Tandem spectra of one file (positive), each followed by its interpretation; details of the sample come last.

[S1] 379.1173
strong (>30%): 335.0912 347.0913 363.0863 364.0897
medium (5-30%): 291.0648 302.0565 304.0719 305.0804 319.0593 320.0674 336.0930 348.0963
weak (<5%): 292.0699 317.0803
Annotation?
No annotation. tR 317 s.

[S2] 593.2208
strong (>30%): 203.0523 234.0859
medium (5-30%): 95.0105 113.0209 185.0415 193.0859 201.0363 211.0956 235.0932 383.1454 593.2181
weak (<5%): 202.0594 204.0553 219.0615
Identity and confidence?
No annotation. tR 117 s.

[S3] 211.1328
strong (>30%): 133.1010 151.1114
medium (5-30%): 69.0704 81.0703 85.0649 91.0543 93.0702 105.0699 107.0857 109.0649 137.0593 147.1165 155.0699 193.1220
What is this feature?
Level 2: Jasmonic acid | C12H18O3 | [M+H]+ | CCC=CCC1C(=O)CCC1CC(=O)O. Class: Lipids and lipid-like molecules / Fatty Acyls. tR 197 s.

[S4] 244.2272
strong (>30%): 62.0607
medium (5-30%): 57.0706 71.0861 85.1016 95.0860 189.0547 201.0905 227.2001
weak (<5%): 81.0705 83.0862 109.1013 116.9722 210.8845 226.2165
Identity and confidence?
[M+H]+ of NAE 12:0, C14H29NO2 (rule-based lipid annotation). tR 308 s.

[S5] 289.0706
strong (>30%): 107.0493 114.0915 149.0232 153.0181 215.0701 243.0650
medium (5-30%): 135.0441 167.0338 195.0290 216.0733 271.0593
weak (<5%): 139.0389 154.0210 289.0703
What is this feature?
[M+H]+ of Dihydrokaempferol (C15H12O6); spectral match. Oc1cc(O)cc2c1C(=O)C(O)C(c1ccc(O)cc1)O2. Belongs to Phenylpropanoids and polyketides / Flavonoids. tR 142 s.

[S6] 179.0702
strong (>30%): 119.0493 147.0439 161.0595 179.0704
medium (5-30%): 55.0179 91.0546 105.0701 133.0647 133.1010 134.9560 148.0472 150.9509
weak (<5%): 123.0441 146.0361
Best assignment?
Coniferyl aldehyde, C10H10O3, [M+H]+, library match (level 2). SMILES COc1cc(C=CC=O)ccc1O. tR 140 s.

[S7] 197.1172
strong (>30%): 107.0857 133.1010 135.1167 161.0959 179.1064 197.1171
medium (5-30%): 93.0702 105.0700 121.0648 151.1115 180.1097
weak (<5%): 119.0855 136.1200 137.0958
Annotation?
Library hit: Loliolide; C11H16O3; [M+H]+; CC1(C)CC(O)CC2(C)OC(=O)C=C12. tR 124 s.

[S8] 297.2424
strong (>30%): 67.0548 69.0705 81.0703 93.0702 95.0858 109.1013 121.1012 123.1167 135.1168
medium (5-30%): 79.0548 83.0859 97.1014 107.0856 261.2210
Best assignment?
[M+H]+ of FA 18:2;O, C18H32O3; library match, given at the level the spectrum supports. (fatty acid). tR 207 s.

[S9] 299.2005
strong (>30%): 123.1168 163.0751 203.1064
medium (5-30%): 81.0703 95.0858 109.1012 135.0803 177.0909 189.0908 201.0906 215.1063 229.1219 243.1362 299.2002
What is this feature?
Unknown. tR 231 s.

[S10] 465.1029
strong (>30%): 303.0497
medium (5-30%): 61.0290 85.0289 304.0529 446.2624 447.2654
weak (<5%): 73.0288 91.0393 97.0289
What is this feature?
Tentative: Hyperoside (C21H20O12, [M+H]+), O=c1c(OC2OC(CO)C(O)C(O)C2O)c(-c2ccc(O)c(O)c2)oc2cc(O)cc(O)c12, or a close isomer. Ambiguous: Isoquercitroside (O=c1c(OC2OC(C(O)CO)C(O)C2O)c(-c2ccc(O)c(O)c2)oc2cc(O)cc(O)c12) fits too. (Phenylpropanoids and polyketides / Flavonoids). tR 115 s.

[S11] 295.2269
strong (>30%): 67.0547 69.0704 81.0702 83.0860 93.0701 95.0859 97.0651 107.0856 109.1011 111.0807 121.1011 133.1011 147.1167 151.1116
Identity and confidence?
[M+H]+ of FA 18:3;O, C18H30O3; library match, given at the level the spectrum supports. tR 233 s.

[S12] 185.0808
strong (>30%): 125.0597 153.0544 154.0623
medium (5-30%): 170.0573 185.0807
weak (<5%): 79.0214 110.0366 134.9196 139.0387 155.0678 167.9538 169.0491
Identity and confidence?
Neutral formula C9H12O4 ([M+H]+); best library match 3,4,5-Trimethoxyphenol, SMILES COc1cc(O)cc(OC)c1OC. tR 87 s.

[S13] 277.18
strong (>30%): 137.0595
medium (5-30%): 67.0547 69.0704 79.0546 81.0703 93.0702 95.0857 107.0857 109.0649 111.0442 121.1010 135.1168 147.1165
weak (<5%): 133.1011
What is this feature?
Unknown. tR 253 s.

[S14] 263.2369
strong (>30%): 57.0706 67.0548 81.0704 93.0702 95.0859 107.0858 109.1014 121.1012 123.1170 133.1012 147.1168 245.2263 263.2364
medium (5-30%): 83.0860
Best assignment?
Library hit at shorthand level: FA 18:2 | C18H32O2 | [M+H-H2O]+. Double-bond position and branching are not determined. tR 322 s.

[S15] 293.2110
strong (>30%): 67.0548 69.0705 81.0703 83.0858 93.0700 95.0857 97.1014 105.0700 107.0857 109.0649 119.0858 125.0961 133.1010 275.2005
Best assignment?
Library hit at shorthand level: FA 18:3;O2 | C18H30O4 | [M+H-H2O]+. tR 220 s.

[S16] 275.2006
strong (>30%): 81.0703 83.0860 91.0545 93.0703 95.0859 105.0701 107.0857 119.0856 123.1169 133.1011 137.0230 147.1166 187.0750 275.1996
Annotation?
No annotation. tR 267 s.

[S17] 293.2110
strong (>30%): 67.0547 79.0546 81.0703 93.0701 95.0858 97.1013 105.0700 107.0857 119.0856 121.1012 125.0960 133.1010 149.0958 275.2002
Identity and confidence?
FA 18:2;O3, C18H32O5, [M+H-2H2O]+ (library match). Compound class: fatty acid. tR 199 s.

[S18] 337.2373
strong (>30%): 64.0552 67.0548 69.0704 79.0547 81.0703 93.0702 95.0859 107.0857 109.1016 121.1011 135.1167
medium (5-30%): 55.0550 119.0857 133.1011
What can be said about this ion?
Neutral formula C20H34O5 ([M+H-H2O]+); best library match Prostaglandin H1, SMILES CCCCCC(O)C=CC1C2CC(OO2)C1CCCCCCC(=O)O. Class: Lipids and lipid-like molecules > Fatty Acyls. tR 307 s.

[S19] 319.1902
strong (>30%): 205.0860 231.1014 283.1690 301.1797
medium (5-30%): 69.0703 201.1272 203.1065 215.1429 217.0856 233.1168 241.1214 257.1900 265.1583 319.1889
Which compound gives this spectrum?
No annotation. tR 264 s.

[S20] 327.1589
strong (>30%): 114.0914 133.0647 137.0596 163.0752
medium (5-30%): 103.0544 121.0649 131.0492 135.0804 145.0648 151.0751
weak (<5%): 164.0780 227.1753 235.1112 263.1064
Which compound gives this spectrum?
Neutral formula C20H26O6 ([M+H-2H2O]+); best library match Secoisolariciresinol, SMILES COc1cc(CC(CO)C(CO)Cc2ccc(O)c(OC)c2)ccc1O. tR 129 s.

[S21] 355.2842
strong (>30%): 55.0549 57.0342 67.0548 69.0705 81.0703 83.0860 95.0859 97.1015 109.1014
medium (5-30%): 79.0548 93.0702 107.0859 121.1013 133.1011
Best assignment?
C21H38O4, [M+H]+: MG 18:2 or an isomer (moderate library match). Compound class: monoacylglycerol. tR 325 s.

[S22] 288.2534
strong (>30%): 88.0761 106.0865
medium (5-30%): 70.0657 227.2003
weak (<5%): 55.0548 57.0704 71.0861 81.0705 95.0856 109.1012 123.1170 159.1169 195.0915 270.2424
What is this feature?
Level 2: Lauryl diethanolamide | C16H33NO3 | [M+H]+ | CCCCCCCCCCCC(=O)N(CCO)CCO Chain, branch and double-bond positions are not determined. tR 302 s.

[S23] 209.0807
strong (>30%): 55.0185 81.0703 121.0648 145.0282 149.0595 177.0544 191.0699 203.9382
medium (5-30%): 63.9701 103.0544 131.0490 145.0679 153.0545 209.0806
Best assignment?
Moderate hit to Sinapaldehyde, COc1cc(C=CC=O)cc(OC)c1O; C11H12O4 as [M+H]+. The formula is firmer than the structure. Compound class: Phenols. tR 141 s.

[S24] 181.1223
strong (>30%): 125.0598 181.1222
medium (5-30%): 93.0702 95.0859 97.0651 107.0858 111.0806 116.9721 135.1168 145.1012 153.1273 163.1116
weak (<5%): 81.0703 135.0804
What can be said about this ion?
C11H16O2, [M+H]+: Dihydroactinidiolide or an isomer (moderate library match). CC1(C)CCCC2(C)OC(=O)C=C12. tR 305 s.

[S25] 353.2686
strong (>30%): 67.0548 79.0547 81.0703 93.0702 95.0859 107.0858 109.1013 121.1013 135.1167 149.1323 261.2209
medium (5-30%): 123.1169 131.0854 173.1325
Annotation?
[M+H]+ of MG 18:3, C21H36O4; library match, given at the level the spectrum supports. tR 313 s.

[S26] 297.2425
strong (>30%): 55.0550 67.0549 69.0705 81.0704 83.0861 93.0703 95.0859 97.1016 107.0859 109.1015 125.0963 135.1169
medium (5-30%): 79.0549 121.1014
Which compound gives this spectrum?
[M+H]+ of FA 18:2;O, C18H32O3; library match, given at the level the spectrum supports. Compound class: fatty acid. tR 298 s.

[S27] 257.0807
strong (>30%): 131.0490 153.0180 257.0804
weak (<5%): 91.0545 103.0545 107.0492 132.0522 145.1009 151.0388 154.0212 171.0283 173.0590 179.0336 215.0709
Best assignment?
Pinocembrin, C15H12O4, [M+H]+, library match (level 2). SMILES O=C1CC(c2ccccc2)Oc2cc(O)cc(O)c21. Compound class: Phenylpropanoids and polyketides / Flavonoids. tR 250 s.

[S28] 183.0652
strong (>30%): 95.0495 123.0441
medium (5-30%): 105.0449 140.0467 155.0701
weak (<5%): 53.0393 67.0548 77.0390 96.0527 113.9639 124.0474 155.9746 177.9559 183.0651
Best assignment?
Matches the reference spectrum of Syringaldehyde. Formula C9H10O4, ion [M+H]+, structure c1(OC)cc(C=O)cc(OC)c1O. No standard was run, so an isomer is possible. tR 118 s.

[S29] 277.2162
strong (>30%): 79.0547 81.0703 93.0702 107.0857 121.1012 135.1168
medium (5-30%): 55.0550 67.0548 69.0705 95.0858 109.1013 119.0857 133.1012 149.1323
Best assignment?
Lipid FA 18:3;O (C18H30O3, [M+H-H2O]+), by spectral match. Only the carbons, unsaturation and extra oxygens of the chain are known. Compound class: fatty acid. tR 320 s.

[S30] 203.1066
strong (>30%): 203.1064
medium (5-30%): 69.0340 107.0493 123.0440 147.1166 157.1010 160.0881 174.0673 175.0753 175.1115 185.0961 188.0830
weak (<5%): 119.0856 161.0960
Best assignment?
Unassigned. tR 231 s.

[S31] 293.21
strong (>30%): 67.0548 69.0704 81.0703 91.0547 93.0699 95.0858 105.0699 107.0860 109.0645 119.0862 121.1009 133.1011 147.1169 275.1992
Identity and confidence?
C18H30O4, seen as [M+H-H2O]+: FA 18:3;O2. Belongs to fatty acid. tR 249 s.

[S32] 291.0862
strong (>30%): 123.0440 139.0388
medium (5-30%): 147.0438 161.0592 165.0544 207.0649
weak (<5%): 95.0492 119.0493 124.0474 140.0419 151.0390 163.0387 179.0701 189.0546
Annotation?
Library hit: epicatechin; C15H14O6; [M+H]+; Oc1cc(O)c2c(c1)OC(c1ccc(O)c(O)c1)C(O)C2. Alternative with the same formula: 3`,4,4`,5,7-Pentahydroxyflavan (Oc1cc(O)c2c(c1)OC(c1ccc(O)c(O)c1)CC2O). Class: Phenylpropanoids and polyketides > Flavonoids. tR 78 s.

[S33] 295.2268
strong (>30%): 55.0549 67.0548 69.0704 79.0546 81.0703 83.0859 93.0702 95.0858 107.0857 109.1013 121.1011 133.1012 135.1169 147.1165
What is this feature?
FA 18:3;O, C18H30O3, [M+H]+ (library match). (fatty acid). tR 273 s.

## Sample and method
Sample origin: Euphorbiaceae
MS platform: Q-Exactive Plus
Preparation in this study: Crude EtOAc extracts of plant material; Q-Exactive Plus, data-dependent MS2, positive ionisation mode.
Setting: New Caledonia
Method: Q-Exactive Plus, ddMS2, positive mode
Material: plant crude extract
Extract: ethyl acetate
Data set: New Caledonian Euphorbiaceae part1
MassIVE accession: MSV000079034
